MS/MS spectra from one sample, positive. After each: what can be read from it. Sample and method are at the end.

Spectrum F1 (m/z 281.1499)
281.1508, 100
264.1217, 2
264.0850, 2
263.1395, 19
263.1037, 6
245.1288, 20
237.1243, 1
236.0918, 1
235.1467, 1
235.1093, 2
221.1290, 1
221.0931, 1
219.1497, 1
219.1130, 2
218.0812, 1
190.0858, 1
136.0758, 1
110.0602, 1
Composition C14H21N2O4+; not identified further. Confidence 0.99. Retention 106 s.
Structure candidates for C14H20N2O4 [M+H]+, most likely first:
NCCCC(NC(Cc1ccccc1)C(=O)O)C(=O)O 16%
2,5-bis(propylamino)terephthalic acid, CCCNc1cc(C(=O)O)c(NCCC)cc1C(=O)O 9%
something else 75%
Fragment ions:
281.1508 = precursor
263.1395 = C14H19N2O3+ loss of H2O
245.1288 = C14H17N2O2+ loss of 2 H2O
237.1243 = C12H17N2O3+ loss of C2H4O
236.0918 = C12H14NO4+ loss of C2H7N
221.1290 = C12H17N2O2+ loss of C2H4O2
221.0931 = C11H13N2O3+ loss of C3H8O
219.1497 = C13H19N2O+ loss of CH2O3
219.1130 = C12H15N2O2+ loss of C2H6O2
218.0812 = C12H12NO3+ loss of C2H9NO
190.0858 = C11H12NO2+ loss of C3H9NO2
136.0758 = C8H10NO+ loss of C6H11NO3
110.0602 = C6H8NO+ loss of C8H13NO3

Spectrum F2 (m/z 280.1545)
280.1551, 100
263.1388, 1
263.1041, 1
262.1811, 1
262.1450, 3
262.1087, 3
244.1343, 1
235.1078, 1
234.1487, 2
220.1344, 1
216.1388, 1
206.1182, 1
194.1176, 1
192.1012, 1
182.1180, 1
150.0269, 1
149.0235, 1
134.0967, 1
Composition C15H22NO4+; not identified further. Confidence 0.95. Retention 94 s.
Fragment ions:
280.1551 = precursor
262.1450 = C15H20NO3+ loss of H2O
244.1343 = C15H18NO2+ loss of 2 H2O
234.1487 = C14H20NO2+ loss of CH2O2
220.1344 = C13H18NO2+ loss of C2H4O2
216.1388 = C14H18NO+ loss of CH2O2 + H2O
206.1182 = C12H16NO2+ loss of C3H6O2
194.1176 = C11H16NO2+ loss of C4H6O2
192.1012 = C11H14NO2+ loss of C4H8O2
182.1180 = C10H16NO2+ loss of C5H6O2
149.0235 = C8H5O3+ loss of C7H17NO
134.0967 = C9H12N+ loss of C6H10O4

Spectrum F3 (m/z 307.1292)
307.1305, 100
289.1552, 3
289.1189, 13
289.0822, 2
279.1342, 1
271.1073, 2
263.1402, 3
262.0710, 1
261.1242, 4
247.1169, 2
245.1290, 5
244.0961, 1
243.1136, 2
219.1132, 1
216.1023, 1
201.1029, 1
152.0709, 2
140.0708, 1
Composition C15H19N2O5+; not identified further. Confidence 1.00. Retention 97 s.
Fragment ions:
307.1305 = precursor
289.1189 = C15H17N2O4+ loss of H2O
279.1342 = C14H19N2O4+ loss of CO
271.1073 = C15H15N2O3+ loss of 2 H2O
263.1402 = C14H19N2O3+ loss of CO2
262.0710 = C13H12NO5+ loss of C2H7N
261.1242 = C14H17N2O3+ loss of CH2O2
245.1290 = C14H17N2O2+ loss of CH2O3
243.1136 = C14H15N2O2+ loss of CH2O2 + H2O
219.1132 = C12H15N2O2+ loss of C3H4O3
216.1023 = C13H14NO2+ loss of C2H5NO3
201.1029 = C12H13N2O+ loss of C3H6O4
152.0709 = C8H10NO2+ loss of C7H9NO3
140.0708 = C7H10NO2+ loss of C8H9NO3

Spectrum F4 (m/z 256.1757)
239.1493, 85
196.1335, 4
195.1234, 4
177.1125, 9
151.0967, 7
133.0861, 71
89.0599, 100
Best structure, with high confidence: pentaethylene glycol, OCCOCCOCCOCCOCCO (C10H22O6, [M+NH4]+). Class: Organooxygen compounds. Confidence 0.91. Retention 101 s.
Structure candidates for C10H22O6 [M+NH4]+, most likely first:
pentaethylene glycol, OCCOCCOCCOCCOCCO 91%
something else 9%
Fragment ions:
239.1493 = C10H23O6+ loss of NH3
195.1234 = C8H19O5+ (piece *OCCOCCOCCOCCO)
177.1125 = C8H17O4+ (piece *CCOCCOCCOCCO)
151.0967 = C6H15O4+ (piece *OCCOCCOCCO)
133.0861 = C6H13O3+ (piece *CCOCCOCCO)
89.0599 = C4H9O2+ (piece *CCOCCO)

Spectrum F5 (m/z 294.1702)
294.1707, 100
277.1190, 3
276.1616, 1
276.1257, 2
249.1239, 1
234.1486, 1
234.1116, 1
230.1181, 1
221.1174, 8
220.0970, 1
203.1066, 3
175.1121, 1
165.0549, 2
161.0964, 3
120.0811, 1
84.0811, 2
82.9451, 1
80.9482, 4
Composition C16H24NO4+; not identified further. Confidence 0.98. Retention 72 s.
Fragment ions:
294.1707 = precursor
234.1486 = C14H20NO2+ loss of C2H4O2
230.1181 = C14H16NO2+ loss of C2H8O2
221.1174 = C13H17O3+ loss of C3H7NO
220.0970 = C12H14NO3+ loss of C4H10O
203.1066 = C13H15O2+ loss of C3H9NO2
175.1121 = C12H15O+ loss of C4H9NO3
165.0549 = C9H9O3+ loss of C7H15NO
161.0964 = C11H13O+ loss of C5H11NO3
120.0811 = C8H10N+ loss of C8H14O4
84.0811 = C5H10N+

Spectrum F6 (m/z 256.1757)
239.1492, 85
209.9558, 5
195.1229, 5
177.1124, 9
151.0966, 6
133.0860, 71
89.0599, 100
Best structure, with high confidence: pentaethylene glycol, OCCOCCOCCOCCOCCO (C10H22O6, [M+NH4]+). Confidence 0.91. Retention 67 s.
Structure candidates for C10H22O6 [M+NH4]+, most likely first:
pentaethylene glycol, OCCOCCOCCOCCOCCO 91%
something else 9%
Fragment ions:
239.1492 = C10H23O6+ loss of NH3
195.1229 = C8H19O5+ (piece *OCCOCCOCCOCCO)
177.1124 = C8H17O4+ (piece *CCOCCOCCOCCO)
151.0966 = C6H15O4+ (piece *OCCOCCOCCO)
133.0860 = C6H13O3+ (piece *CCOCCOCCO)
89.0599 = C4H9O2+ (piece *CCOCCO)

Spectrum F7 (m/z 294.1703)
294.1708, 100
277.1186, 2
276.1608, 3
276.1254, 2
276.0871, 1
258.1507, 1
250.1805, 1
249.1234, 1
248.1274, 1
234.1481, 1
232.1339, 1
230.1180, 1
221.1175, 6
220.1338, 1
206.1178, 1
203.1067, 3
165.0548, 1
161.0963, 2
Composition C16H24NO4+; not identified further. Confidence 0.98. Retention 96 s.
Fragment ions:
294.1708 = precursor
250.1805 = C15H24NO2+ loss of CO2
232.1339 = C14H18NO2+ loss of C2H6O2
230.1180 = C14H16NO2+ loss of C2H8O2
221.1175 = C13H17O3+ loss of C3H7NO
220.1338 = C13H18NO2+ loss of C3H6O2
206.1178 = C12H16NO2+ loss of C4H8O2
203.1067 = C13H15O2+ loss of C3H9NO2
165.0548 = C9H9O3+ loss of C7H15NO
161.0963 = C11H13O+ loss of C5H11NO3

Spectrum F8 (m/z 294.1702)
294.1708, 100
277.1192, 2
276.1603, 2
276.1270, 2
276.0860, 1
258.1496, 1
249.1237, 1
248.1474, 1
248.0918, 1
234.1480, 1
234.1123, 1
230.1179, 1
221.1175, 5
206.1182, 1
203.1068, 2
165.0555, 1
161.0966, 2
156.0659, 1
Composition C16H24NO4+; not identified further. Confidence 0.98. Retention 104 s.
Fragment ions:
294.1708 = precursor
276.1603 = C16H22NO3+ loss of H2O
258.1496 = C16H20NO2+ loss of 2 H2O
234.1123 = C13H16NO3+ loss of C3H8O
230.1179 = C14H16NO2+ loss of C2H8O2
221.1175 = C13H17O3+ loss of C3H7NO
206.1182 = C12H16NO2+ loss of C4H8O2
203.1068 = C13H15O2+ loss of C3H9NO2
165.0555 = C9H9O3+ loss of C7H15NO
161.0966 = C11H13O+ loss of C5H11NO3
156.0659 = C7H10NO3+ loss of C9H14O

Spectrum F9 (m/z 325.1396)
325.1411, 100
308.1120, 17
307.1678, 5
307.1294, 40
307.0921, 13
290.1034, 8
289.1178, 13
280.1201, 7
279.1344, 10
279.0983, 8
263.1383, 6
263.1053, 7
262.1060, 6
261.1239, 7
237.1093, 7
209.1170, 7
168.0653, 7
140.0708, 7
Composition C15H21N2O6+; not identified further. Confidence 0.99. Retention 107 s.
Fragment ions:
325.1411 = precursor
307.1294 = C15H19N2O5+ loss of H2O
290.1034 = C15H16NO5+ loss of H2O + NH3
289.1178 = C15H17N2O4+ loss of 2 H2O
279.1344 = C14H19N2O4+ loss of CH2O2
279.0983 = C13H15N2O5+ loss of C2H6O
261.1239 = C14H17N2O3+ loss of CH2O2 + H2O
237.1093 = C8H17N2O6+ loss of C7H4
209.1170 = C12H17O3+ loss of C3H4N2O3
168.0653 = C8H10NO3+ loss of C7H11NO3
140.0708 = C7H10NO2+ loss of C8H11NO4

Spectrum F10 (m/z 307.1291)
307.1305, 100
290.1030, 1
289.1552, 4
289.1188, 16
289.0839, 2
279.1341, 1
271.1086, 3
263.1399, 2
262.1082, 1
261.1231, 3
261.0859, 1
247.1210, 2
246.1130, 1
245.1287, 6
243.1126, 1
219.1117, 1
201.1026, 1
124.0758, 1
Composition C15H19N2O5+; not identified further. Confidence 1.00. Retention 105 s.
Fragment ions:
307.1305 = precursor
290.1030 = C15H16NO5+ loss of NH3
289.1188 = C15H17N2O4+ loss of H2O
279.1341 = C14H19N2O4+ loss of CO
271.1086 = C15H15N2O3+ loss of 2 H2O
263.1399 = C14H19N2O3+ loss of CO2
262.1082 = C14H16NO4+ loss of CH3NO
261.1231 = C14H17N2O3+ loss of CH2O2
247.1210 = C14H17NO3+•
246.1130 = C14H16NO3+ loss of CH3NO2
245.1287 = C14H17N2O2+ loss of CH2O3
243.1126 = C14H15N2O2+ loss of CH2O2 + H2O
201.1026 = C12H13N2O+ loss of C3H6O4
124.0758 = C7H10NO+ loss of C8H9NO4

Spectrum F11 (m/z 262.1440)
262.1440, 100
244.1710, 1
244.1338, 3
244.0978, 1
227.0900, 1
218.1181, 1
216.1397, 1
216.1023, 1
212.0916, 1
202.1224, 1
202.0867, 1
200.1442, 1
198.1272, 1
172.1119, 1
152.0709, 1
Composition C15H20NO3+; not identified further. Confidence 1.00. Retention 85 s.
Fragment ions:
262.1440 = precursor
244.1338 = C15H18NO2+ loss of H2O
218.1181 = C13H16NO2+ loss of C2H4O
216.1023 = C13H14NO2+ loss of C2H6O
202.1224 = C13H16NO+ loss of C2H4O2
202.0867 = C12H12NO2+ loss of C3H8O
200.1442 = C14H18N+ loss of CH2O3
198.1272 = C14H16N+ loss of CH2O2 + H2O
172.1119 = C12H14N+ loss of C3H6O3
152.0709 = C8H10NO2+ loss of C7H10O

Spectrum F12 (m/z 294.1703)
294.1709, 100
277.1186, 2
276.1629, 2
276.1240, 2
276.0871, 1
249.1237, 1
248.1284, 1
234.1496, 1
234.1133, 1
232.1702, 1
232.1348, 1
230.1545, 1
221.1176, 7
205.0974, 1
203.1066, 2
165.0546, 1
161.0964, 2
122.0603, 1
Composition C16H24NO4+; not identified further. Confidence 0.98. Retention 90 s.
Fragment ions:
294.1709 = precursor
248.1284 = C14H18NO3+ loss of C2H6O
234.1496 = C14H20NO2+ loss of C2H4O2
234.1133 = C13H16NO3+ loss of C3H8O
232.1702 = C15H22NO+ loss of CH2O3
230.1545 = C15H20NO+ loss of CH2O2 + H2O
221.1176 = C13H17O3+ loss of C3H7NO
203.1066 = C13H15O2+ loss of C3H9NO2
165.0546 = C9H9O3+ loss of C7H15NO
161.0964 = C11H13O+ loss of C5H11NO3
122.0603 = C7H8NO+ loss of C9H16O3

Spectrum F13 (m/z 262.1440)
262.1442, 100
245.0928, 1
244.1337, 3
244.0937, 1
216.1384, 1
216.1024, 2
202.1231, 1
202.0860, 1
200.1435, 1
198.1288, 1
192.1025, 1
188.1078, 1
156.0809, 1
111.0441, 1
Composition C15H20NO3+; not identified further. Confidence 1.00. Retention 91 s.
Fragment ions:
262.1442 = precursor
244.1337 = C15H18NO2+ loss of H2O
216.1384 = C14H18NO+ loss of CH2O2
216.1024 = C13H14NO2+ loss of C2H6O
202.1231 = C13H16NO+ loss of C2H4O2
202.0860 = C12H12NO2+ loss of C3H8O
200.1435 = C14H18N+ loss of CH2O3
198.1288 = C14H16N+ loss of CH2O2 + H2O
192.1025 = C11H14NO2+ loss of C4H6O
188.1078 = C12H14NO+ loss of C3H6O2
156.0809 = C11H10N+ loss of C4H10O3
111.0441 = C6H7O2+ loss of C9H13NO

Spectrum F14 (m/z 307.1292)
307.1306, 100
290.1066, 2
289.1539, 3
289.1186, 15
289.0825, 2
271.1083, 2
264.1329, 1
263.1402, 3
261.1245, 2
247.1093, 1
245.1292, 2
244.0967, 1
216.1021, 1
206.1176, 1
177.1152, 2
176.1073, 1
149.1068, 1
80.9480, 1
Composition C15H19N2O5+; not identified further. Confidence 1.00. Retention 75 s.
Fragment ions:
307.1306 = precursor
289.1186 = C15H17N2O4+ loss of H2O
271.1083 = C15H15N2O3+ loss of 2 H2O
263.1402 = C14H19N2O3+ loss of CO2
261.1245 = C14H17N2O3+ loss of CH2O2
245.1292 = C14H17N2O2+ loss of CH2O3
244.0967 = C14H14NO3+ loss of CH5NO2
216.1021 = C13H14NO2+ loss of C2H5NO3
206.1176 = C12H16NO2+ loss of C3H3NO3
177.1152 = C11H15NO+•
176.1073 = C11H14NO+ loss of C4H5NO4
149.1068 = C9H13N2+ loss of C6H6O5

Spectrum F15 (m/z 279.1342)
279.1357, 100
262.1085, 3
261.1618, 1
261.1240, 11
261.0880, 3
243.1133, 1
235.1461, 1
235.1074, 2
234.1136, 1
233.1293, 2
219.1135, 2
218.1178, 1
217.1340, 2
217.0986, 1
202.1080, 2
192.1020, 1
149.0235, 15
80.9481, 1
Composition C14H19N2O4+; not identified further. Confidence 0.95. Retention 92 s.
Fragment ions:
279.1357 = precursor
262.1085 = C14H16NO4+ loss of NH3
261.1240 = C14H17N2O3+ loss of H2O
243.1133 = C14H15N2O2+ loss of 2 H2O
235.1074 = C12H15N2O3+ loss of C2H4O
234.1136 = C13H16NO3+ loss of CH3NO
233.1293 = C13H17N2O2+ loss of CH2O2
219.1135 = C12H15N2O2+ loss of C2H4O2
218.1178 = C13H16NO2+ loss of CH3NO2
217.1340 = C13H17N2O+ loss of CH2O3
202.1080 = C9H16NO4+ loss of C5H3N
192.1020 = C11H14NO2+ loss of C3H5NO2
149.0235 = C8H5O3+ loss of C6H14N2O

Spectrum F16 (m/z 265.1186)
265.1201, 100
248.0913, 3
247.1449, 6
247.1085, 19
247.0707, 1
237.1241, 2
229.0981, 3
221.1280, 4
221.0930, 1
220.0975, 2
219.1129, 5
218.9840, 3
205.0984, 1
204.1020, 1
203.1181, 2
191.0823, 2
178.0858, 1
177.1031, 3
Composition C13H17N2O4+; not identified further. Confidence 1.00. Retention 106 s.
Fragment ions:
265.1201 = precursor
248.0913 = C13H14NO4+ loss of NH3
247.1085 = C13H15N2O3+ loss of H2O
237.1241 = C12H17N2O3+ loss of CO
229.0981 = C13H13N2O2+ loss of 2 H2O
221.1280 = C12H17N2O2+ loss of CO2
221.0930 = C11H13N2O3+ loss of C2H4O
220.0975 = C12H14NO3+ loss of CH3NO
219.1129 = C12H15N2O2+ loss of CH2O2
205.0984 = C11H13N2O2+ loss of C2H4O2
204.1020 = C12H14NO2+ loss of CH3NO2
203.1181 = C12H15N2O+ loss of CH2O3
191.0823 = C10H11N2O2+ loss of C3H6O2
178.0858 = C10H12NO2+ loss of C3H5NO2
177.1031 = C10H13N2O+ loss of C3H4O3

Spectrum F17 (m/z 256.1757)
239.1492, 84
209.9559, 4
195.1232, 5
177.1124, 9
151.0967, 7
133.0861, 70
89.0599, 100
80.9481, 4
Best structure, with high confidence: pentaethylene glycol, OCCOCCOCCOCCOCCO (C10H22O6, [M+NH4]+). Confidence 0.91. Retention 61 s.
Structure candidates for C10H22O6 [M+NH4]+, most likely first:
pentaethylene glycol, OCCOCCOCCOCCOCCO 91%
something else 9%
Fragment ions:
239.1492 = C10H23O6+ loss of NH3
195.1232 = C8H19O5+ (piece *OCCOCCOCCOCCO)
177.1124 = C8H17O4+ (piece *CCOCCOCCOCCO)
151.0967 = C6H15O4+ (piece *OCCOCCOCCO)
133.0861 = C6H13O3+ (piece *CCOCCOCCO)
89.0599 = C4H9O2+ (piece *CCOCCO)

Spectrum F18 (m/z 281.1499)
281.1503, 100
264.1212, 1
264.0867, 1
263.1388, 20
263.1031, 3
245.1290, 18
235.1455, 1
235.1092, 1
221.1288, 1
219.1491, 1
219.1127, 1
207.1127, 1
Composition C14H21N2O4+; not identified further. Confidence 0.99. Retention 94 s.
Structure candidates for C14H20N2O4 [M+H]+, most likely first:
NCCCC(NC(Cc1ccccc1)C(=O)O)C(=O)O 16%
2,5-bis(propylamino)terephthalic acid, CCCNc1cc(C(=O)O)c(NCCC)cc1C(=O)O 9%
something else 75%
Fragment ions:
281.1503 = precursor
263.1388 = C14H19N2O3+ loss of H2O
245.1290 = C14H17N2O2+ loss of 2 H2O
221.1288 = C12H17N2O2+ loss of C2H4O2
219.1491 = C13H19N2O+ loss of CH2O3
219.1127 = C12H15N2O2+ loss of C2H6O2

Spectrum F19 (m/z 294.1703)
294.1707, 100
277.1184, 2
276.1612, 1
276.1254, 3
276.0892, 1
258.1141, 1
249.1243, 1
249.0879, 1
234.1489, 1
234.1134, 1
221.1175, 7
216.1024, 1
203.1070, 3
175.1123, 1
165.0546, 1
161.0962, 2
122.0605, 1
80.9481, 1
Composition C16H24NO4+; not identified further. Confidence 0.98. Retention 84 s.
Fragment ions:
294.1707 = precursor
234.1489 = C14H20NO2+ loss of C2H4O2
234.1134 = C13H16NO3+ loss of C3H8O
221.1175 = C13H17O3+ loss of C3H7NO
216.1024 = C13H14NO2+ loss of C3H10O2
203.1070 = C13H15O2+ loss of C3H9NO2
175.1123 = C12H15O+ loss of C4H9NO3
165.0546 = C9H9O3+ loss of C7H15NO
161.0962 = C11H13O+ loss of C5H11NO3
122.0605 = C7H8NO+ loss of C9H16O3

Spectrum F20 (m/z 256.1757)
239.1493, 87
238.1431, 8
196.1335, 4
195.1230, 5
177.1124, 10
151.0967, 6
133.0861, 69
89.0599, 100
Best structure, with high confidence: pentaethylene glycol, OCCOCCOCCOCCOCCO (C10H22O6, [M+NH4]+). Confidence 0.91. Retention 89 s.
Structure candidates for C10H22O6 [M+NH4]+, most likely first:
pentaethylene glycol, OCCOCCOCCOCCOCCO 91%
something else 9%
Fragment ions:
239.1493 = C10H23O6+ loss of NH3
195.1230 = C8H19O5+ (piece *OCCOCCOCCOCCO)
177.1124 = C8H17O4+ (piece *CCOCCOCCOCCO)
151.0967 = C6H15O4+ (piece *OCCOCCOCCO)
133.0861 = C6H13O3+ (piece *CCOCCOCCO)
89.0599 = C4H9O2+ (piece *CCOCCO)

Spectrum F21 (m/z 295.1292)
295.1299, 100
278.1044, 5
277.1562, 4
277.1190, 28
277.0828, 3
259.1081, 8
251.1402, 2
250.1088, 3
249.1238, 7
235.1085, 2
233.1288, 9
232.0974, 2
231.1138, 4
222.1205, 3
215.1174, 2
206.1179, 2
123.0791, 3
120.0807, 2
Composition C14H19N2O5+; not identified further. Confidence 1.00. Retention 99 s.
Fragment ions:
295.1299 = precursor
277.1190 = C14H17N2O4+ loss of H2O
259.1081 = C14H15N2O3+ loss of 2 H2O
251.1402 = C13H19N2O3+ loss of CO2
249.1238 = C13H17N2O3+ loss of CH2O2
235.1085 = C12H15N2O3+ loss of C2H4O2
233.1288 = C13H17N2O2+ loss of CH2O3
232.0974 = C13H14NO3+ loss of CH5NO2
231.1138 = C13H15N2O2+ loss of CH2O2 + H2O
215.1174 = C13H15N2O+ loss of CH4O4
206.1179 = C12H16NO2+ loss of C2H3NO3
120.0807 = C8H10N+ loss of C6H9NO5

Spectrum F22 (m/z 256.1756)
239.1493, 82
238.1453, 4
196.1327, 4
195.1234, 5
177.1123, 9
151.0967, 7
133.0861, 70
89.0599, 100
Best structure, with high confidence: pentaethylene glycol, OCCOCCOCCOCCOCCO (C10H22O6, [M+NH4]+). Confidence 0.91. Retention 95 s.
Structure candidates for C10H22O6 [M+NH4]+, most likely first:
pentaethylene glycol, OCCOCCOCCOCCOCCO 91%
something else 9%
Fragment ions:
239.1493 = C10H23O6+ loss of NH3
195.1234 = C8H19O5+ (piece *OCCOCCOCCOCCO)
177.1123 = C8H17O4+ (piece *CCOCCOCCOCCO)
151.0967 = C6H15O4+ (piece *OCCOCCOCCO)
133.0861 = C6H13O3+ (piece *CCOCCOCCO)
89.0599 = C4H9O2+ (piece *CCOCCO)

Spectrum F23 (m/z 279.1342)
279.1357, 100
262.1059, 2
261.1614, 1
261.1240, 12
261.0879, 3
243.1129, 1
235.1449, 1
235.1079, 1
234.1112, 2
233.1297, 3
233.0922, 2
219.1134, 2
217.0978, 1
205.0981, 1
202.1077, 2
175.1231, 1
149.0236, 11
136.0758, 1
Composition C14H19N2O4+; not identified further. Confidence 0.95. Retention 104 s.
Fragment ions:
279.1357 = precursor
261.1240 = C14H17N2O3+ loss of H2O
243.1129 = C14H15N2O2+ loss of 2 H2O
235.1449 = C13H19N2O2+ loss of CO2
235.1079 = C12H15N2O3+ loss of C2H4O
233.1297 = C13H17N2O2+ loss of CH2O2
233.0922 = C12H13N2O3+ loss of C2H6O
219.1134 = C12H15N2O2+ loss of C2H4O2
217.0978 = C12H13N2O2+ loss of C2H6O2
205.0981 = C11H13N2O2+ loss of C3H6O2
202.1077 = C9H16NO4+ loss of C5H3N
175.1231 = C11H15N2+ loss of C3H4O4
149.0236 = C8H5O3+ loss of C6H14N2O
136.0758 = C8H10NO+ loss of C6H9NO3

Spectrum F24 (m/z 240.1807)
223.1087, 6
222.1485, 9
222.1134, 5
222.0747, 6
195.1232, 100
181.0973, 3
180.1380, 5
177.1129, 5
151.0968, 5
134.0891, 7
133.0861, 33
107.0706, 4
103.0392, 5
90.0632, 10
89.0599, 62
C10H26NO5+; most likely C10H22O5 as [M+NH4]+. No structure assigned. Confidence 0.92. Retention 90 s.
Structure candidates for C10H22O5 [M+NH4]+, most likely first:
3,6,9,12-Tetraoxatetradecan-1-ol, CCOCCOCCOCCOCCO 43%
something else 57%
Fragment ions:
195.1232 = C8H19O5+ loss of C2H7N
177.1129 = C8H17O4+ loss of C2H9NO
151.0968 = C6H15O4+ loss of C4H11NO
107.0706 = C4H11O3+ loss of C6H15NO2
103.0392 = C4H7O3+ loss of C6H19NO2
89.0599 = C4H9O2+ loss of C6H17NO3

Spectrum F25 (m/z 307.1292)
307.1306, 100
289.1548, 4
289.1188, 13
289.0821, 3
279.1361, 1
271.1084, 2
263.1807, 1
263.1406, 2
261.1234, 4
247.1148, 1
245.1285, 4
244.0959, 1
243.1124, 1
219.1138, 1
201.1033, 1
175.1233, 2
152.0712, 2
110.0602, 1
Composition C15H19N2O5+; not identified further. Confidence 1.00. Retention 88 s.
Fragment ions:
307.1306 = precursor
289.1188 = C15H17N2O4+ loss of H2O
271.1084 = C15H15N2O3+ loss of 2 H2O
261.1234 = C14H17N2O3+ loss of CH2O2
245.1285 = C14H17N2O2+ loss of CH2O3
243.1124 = C14H15N2O2+ loss of CH2O2 + H2O
219.1138 = C12H15N2O2+ loss of C3H4O3
201.1033 = C12H13N2O+ loss of C3H6O4
175.1233 = C11H15N2+ loss of C4H4O5
152.0712 = C8H10NO2+ loss of C7H9NO3
110.0602 = C6H8NO+ loss of C9H11NO4

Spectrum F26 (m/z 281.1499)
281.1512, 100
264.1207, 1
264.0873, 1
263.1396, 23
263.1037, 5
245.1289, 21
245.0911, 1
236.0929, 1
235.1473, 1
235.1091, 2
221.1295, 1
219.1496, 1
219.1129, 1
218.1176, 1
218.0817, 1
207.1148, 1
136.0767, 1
Composition C14H21N2O4+; not identified further. Confidence 0.99. Retention 100 s.
Structure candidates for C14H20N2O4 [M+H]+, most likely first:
NCCCC(NC(Cc1ccccc1)C(=O)O)C(=O)O 16%
2,5-bis(propylamino)terephthalic acid, CCCNc1cc(C(=O)O)c(NCCC)cc1C(=O)O 9%
something else 75%
Fragment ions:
281.1512 = precursor
263.1396 = C14H19N2O3+ loss of H2O
245.1289 = C14H17N2O2+ loss of 2 H2O
219.1496 = C13H19N2O+ loss of CH2O3
219.1129 = C12H15N2O2+ loss of C2H6O2
218.0817 = C12H12NO3+ loss of C2H9NO

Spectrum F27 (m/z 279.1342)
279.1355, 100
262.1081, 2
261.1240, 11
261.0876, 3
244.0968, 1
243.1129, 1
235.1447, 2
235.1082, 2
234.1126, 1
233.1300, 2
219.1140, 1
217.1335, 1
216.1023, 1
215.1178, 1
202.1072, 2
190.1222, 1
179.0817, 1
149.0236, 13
Composition C14H19N2O4+; not identified further. Confidence 0.95. Retention 98 s.
Fragment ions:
279.1355 = precursor
262.1081 = C14H16NO4+ loss of NH3
261.1240 = C14H17N2O3+ loss of H2O
244.0968 = C14H14NO3+ loss of H2O + NH3
243.1129 = C14H15N2O2+ loss of 2 H2O
235.1447 = C13H19N2O2+ loss of CO2
235.1082 = C12H15N2O3+ loss of C2H4O
234.1126 = C13H16NO3+ loss of CH3NO
219.1140 = C12H15N2O2+ loss of C2H4O2
217.1335 = C13H17N2O+ loss of CH2O3
216.1023 = C13H14NO2+ loss of CH5NO2
215.1178 = C13H15N2O+ loss of CH2O2 + H2O
202.1072 = C9H16NO4+ loss of C5H3N
190.1222 = C12H16NO+ loss of C2H3NO3
179.0817 = C9H11N2O2+ loss of C5H8O2
149.0236 = C8H5O3+ loss of C6H14N2O

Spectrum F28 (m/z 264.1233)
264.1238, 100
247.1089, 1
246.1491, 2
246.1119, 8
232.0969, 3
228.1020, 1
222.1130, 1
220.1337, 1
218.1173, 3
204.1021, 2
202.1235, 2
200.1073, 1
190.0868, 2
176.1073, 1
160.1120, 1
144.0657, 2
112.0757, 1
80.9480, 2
Composition C14H18NO4+; not identified further. Confidence 1.00. Retention 83 s.
Fragment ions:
264.1238 = precursor
246.1119 = C14H16NO3+ loss of H2O
232.0969 = C13H14NO3+ loss of CH4O
228.1020 = C14H14NO2+ loss of 2 H2O
222.1130 = C12H16NO3+ loss of C2H2O
220.1337 = C13H18NO2+ loss of CO2
218.1173 = C13H16NO2+ loss of CH2O2
204.1021 = C12H14NO2+ loss of C2H4O2
202.1235 = C13H16NO+ loss of CH2O3
200.1073 = C13H14NO+ loss of CH2O2 + H2O
190.0868 = C11H12NO2+ loss of C3H6O2
176.1073 = C11H14NO+ loss of C3H4O3
160.1120 = C11H14N+ loss of C3H4O4
144.0657 = C6H10NO3+ loss of C8H8O
112.0757 = C6H10NO+ loss of C8H8O3

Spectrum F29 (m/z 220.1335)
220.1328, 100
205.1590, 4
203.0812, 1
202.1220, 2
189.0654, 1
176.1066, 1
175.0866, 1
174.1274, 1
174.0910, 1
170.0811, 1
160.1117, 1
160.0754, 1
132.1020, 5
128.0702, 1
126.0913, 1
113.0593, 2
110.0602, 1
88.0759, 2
Composition C13H18NO2+; not identified further. Confidence 0.93. Retention 79 s.
Fragment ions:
220.1328 = precursor
202.1220 = C13H16NO+ loss of H2O
176.1066 = C11H14NO+ loss of C2H4O
174.1274 = C12H16N+ loss of CH2O2
174.0910 = C11H12NO+ loss of C2H6O
160.1117 = C11H14N+ loss of C2H4O2
160.0754 = C10H10NO+ loss of C3H8O
132.1020 = C6H14NO2+ loss of C7H4
128.0702 = C6H10NO2+ loss of C7H8
126.0913 = C7H12NO+ loss of C6H6O
113.0593 = C6H9O2+ loss of C7H9N
110.0602 = C6H8NO+ loss of C7H10O
88.0759 = C4H10NO+ loss of C9H8O

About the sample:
Source given for the study: Ocean Environmental Samples
Mass spectrometer: Q Exactive
Run details: method: Q Exactive LC-MS
Study: 220420 PlumesBlooms EnvMetabOrbi
